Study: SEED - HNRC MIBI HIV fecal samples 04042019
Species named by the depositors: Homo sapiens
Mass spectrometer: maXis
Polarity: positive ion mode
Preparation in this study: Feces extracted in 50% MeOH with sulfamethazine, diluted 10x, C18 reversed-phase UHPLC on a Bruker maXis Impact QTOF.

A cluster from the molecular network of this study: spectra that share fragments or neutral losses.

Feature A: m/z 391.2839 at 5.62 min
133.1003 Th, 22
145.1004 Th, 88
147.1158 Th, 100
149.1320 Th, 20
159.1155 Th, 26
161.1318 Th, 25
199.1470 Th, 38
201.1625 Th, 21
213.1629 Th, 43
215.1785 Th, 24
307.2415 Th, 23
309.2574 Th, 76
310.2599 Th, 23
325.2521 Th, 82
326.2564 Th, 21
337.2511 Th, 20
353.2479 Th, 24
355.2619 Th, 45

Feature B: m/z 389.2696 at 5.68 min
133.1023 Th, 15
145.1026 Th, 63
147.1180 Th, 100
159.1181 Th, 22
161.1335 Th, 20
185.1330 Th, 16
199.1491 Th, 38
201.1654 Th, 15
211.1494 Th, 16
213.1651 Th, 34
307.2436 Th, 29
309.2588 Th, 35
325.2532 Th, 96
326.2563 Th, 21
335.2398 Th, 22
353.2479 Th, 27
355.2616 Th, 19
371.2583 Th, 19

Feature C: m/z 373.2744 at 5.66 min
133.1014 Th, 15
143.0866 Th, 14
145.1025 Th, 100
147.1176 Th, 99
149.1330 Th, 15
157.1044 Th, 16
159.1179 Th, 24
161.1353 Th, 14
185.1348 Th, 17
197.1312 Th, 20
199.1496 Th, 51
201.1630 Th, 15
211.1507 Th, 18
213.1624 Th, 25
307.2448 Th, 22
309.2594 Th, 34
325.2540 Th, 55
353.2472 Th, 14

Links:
A vs B: delta m/z 2.0144, +H2
A vs C: delta m/z 18.0096, +H2O

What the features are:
A: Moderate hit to 12-Ketolithocholic acid, CC(CCC(=O)O)C1CCC2C3CCC4CC(O)CCC4(C)C3CC(=O)C12C; C24H38O4 as [M+H]+. The formula is firmer than the structure. (Lipids and lipid-like molecules / Steroids and steroid derivatives)
B: Composition C24H37O4+; not identified further. Likely class: Steroids and steroid derivatives.
C: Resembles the [M+H-2H2O]+ spectrum of 3-alpha-7-beta-12-keto (CC(CCC(=O)O)C1CCC2C3C(O)CC4CC(O)CCC4(C)C3CC(=O)C12C, m/z 371.2581); the precursor differs by +H2. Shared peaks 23, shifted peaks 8. Ion formula C24H37O3+. The scaffold is a hypothesis.
